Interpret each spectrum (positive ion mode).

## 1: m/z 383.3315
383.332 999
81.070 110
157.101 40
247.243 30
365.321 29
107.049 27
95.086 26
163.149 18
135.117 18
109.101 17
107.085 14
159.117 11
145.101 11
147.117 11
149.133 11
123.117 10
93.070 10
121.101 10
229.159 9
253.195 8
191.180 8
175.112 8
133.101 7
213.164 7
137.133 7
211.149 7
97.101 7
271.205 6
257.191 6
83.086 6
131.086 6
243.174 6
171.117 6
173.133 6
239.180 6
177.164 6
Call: Ion C27H43O+, likely [M+H]+ of C27H42O; structure open. Confidence 0.83. Elutes at 23.8 min.
Assigned peaks: m/z 81.070 C6H9+ | m/z 83.086 C6H11+ | m/z 93.070 C7H9+ | m/z 95.086 C7H11+ | m/z 97.101 C7H13+ | m/z 107.049 C7H7O+ | m/z 107.085 C8H11+ | m/z 109.101 C8H13+ | m/z 121.101 C9H13+ | m/z 123.117 C9H15+ | m/z 131.086 C10H11+ | m/z 133.101 C10H13+ | m/z 135.117 C10H15+ | m/z 137.133 C10H17+ | m/z 145.101 C11H13+ | m/z 147.117 C11H15+ | m/z 149.133 C11H17+ | m/z 157.101 C12H13+ | m/z 159.117 C12H15+ | m/z 163.149 C12H19+ | m/z 171.117 C13H15+ | m/z 173.133 C13H17+ | m/z 175.112 C12H15O+ | m/z 177.164 C13H21+ | m/z 191.180 C14H23+ (loss of C13H20O) | m/z 211.149 C16H19+ (loss of C11H24O) | m/z 213.164 C16H21+ (loss of C11H22O) | m/z 229.159 C16H21O+ (loss of C11H22) | m/z 239.180 C18H23+ (loss of C9H20O) | m/z 243.174 C17H23O+ (loss of C10H20) | m/z 247.243 C18H31+ (loss of C9H12O) | m/z 253.195 C19H25+ (loss of C8H18O) | m/z 271.205 C19H27O+ (loss of C8H16) | m/z 365.321 C27H41+ (loss of H2O) | m/z 383.332 C27H43O+ precursor
Candidates for C27H42O [M+H]+, with the chance of each: 3,5-cholestadien-7-one, CC(C)CCCC(C)C1CCC2C3C(=O)C=C4C=CCCC4(C)C3CCC12C 0.28 | CC(C)CCCC(C)C1CCC2C3=CC=C4CC(=O)CCC4(C)C3CCC21C 0.16 | something else 0.56

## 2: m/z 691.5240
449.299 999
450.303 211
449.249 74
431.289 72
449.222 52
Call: Ion C38H72N2NaO7+, likely [M+Na]+ of C38H72N2O7; structure open. Confidence 0.91. Elutes at 24.2 min.
Assigned peaks: m/z 431.289 C23H40N2NaO4+ | m/z 449.299 C23H42N2NaO5+
Candidates for C38H72N2O7 [M+Na]+, with the chance of each: CC(C)CCCCCCCCCCCC(=O)OC(CCCCCCCCCCCC(C)C)CC(=O)NCCC(=O)NC(CO)C(=O)O 0.10 | COC(=O)C(CO)NC(=O)CNC(=O)CC(CCCCCCCCCCCC(C)C)OC(=O)CCCCCCCCCCCC(C)C (in silico) 0.10 | CC(C)CCCCCCCCCCCC(=O)OC(CCCCCCCCCCCC(C)C)CC(=O)NCC(=O)NC(C(=O)O)C(C)O 0.04 | CC(C)CCCCCCCCCCCCC(CC(=O)NCC(=O)NC(CO)C(=O)O)OC(=O)CCCCCCCCCCCC(C)C (in silico) 0.03 | something else 0.73

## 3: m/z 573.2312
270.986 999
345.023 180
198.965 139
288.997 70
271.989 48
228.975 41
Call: Unknown. Elutes at 24.8 min.

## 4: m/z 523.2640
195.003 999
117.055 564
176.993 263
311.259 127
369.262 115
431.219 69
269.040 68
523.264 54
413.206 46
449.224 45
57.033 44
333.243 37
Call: Ion C22H45NaO10P+, likely [M+Na]+ of C22H45O10P; structure open. Likely class: Glycerophospholipids. Confidence 0.96. Elutes at 24.8 min.
Assigned peaks: m/z 57.033 C3H5O+ | m/z 117.055 C5H9O3+ | m/z 176.993 C3H7NaO5P+ | m/z 195.003 C3H9NaO6P+ | m/z 269.040 C6H15NaO8P+ | m/z 311.259 C19H35O3+ | m/z 431.219 C21H36O7P+ (loss of CH9NaO3) | m/z 523.264 C22H45NaO10P+ precursor

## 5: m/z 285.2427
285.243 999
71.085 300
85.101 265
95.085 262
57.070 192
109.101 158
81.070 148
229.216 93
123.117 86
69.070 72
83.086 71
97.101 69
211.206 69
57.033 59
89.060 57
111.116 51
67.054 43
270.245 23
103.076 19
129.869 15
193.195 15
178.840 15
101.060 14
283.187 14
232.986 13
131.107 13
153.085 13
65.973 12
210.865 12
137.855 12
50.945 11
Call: Composition C17H33O3+; not identified further. Likely class: Glycerolipids. Confidence 1.00. Elutes at 24.9 min.
Assigned peaks: m/z 57.033 C3H5O+ | m/z 57.070 C4H9+ | m/z 67.054 C5H7+ | m/z 69.070 C5H9+ | m/z 71.085 C5H11+ | m/z 81.070 C6H9+ | m/z 83.086 C6H11+ | m/z 85.101 C6H13+ | m/z 95.085 C7H11+ (loss of C10H22O3) | m/z 97.101 C7H13+ (loss of C10H20O3) | m/z 101.060 C5H9O2+ (loss of C12H24O) | m/z 103.076 C5H11O2+ (loss of C12H22O) | m/z 109.101 C8H13+ (loss of C9H20O3) | m/z 111.116 C8H15+ (loss of C9H18O3) | m/z 123.117 C9H15+ (loss of C8H18O3) | m/z 131.107 C7H15O2+ (loss of C10H18O) | m/z 193.195 C14H25+ (loss of C3H8O3) | m/z 211.206 C14H27O+ (loss of C3H6O2) | m/z 229.216 C14H29O2+ (loss of C3H4O) | m/z 285.243 C17H33O3+ precursor

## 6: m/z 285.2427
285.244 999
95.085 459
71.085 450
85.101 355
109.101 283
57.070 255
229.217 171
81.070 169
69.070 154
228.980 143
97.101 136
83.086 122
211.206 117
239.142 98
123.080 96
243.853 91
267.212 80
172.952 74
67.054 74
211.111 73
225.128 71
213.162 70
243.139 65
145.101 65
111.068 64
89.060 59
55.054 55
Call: Composition C17H33O3+; not identified further. Likely class: Glycerolipids. Confidence 1.00. Elutes at 25.4 min.
Assigned peaks: m/z 55.054 C4H7+ | m/z 57.070 C4H9+ | m/z 67.054 C5H7+ | m/z 69.070 C5H9+ | m/z 71.085 C5H11+ | m/z 81.070 C6H9+ | m/z 83.086 C6H11+ | m/z 85.101 C6H13+ | m/z 95.085 C7H11+ (loss of C10H22O3) | m/z 97.101 C7H13+ (loss of C10H20O3) | m/z 109.101 C8H13+ (loss of C9H20O3) | m/z 123.080 C8H11O+ (loss of C9H22O2) | m/z 145.101 C11H13+ (loss of C6H20O3) | m/z 211.206 C14H27O+ (loss of C3H6O2) | m/z 285.244 C17H33O3+ precursor

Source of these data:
Source given for the study: environmental samples
Mass spectrometer: Q Exactive
Preparation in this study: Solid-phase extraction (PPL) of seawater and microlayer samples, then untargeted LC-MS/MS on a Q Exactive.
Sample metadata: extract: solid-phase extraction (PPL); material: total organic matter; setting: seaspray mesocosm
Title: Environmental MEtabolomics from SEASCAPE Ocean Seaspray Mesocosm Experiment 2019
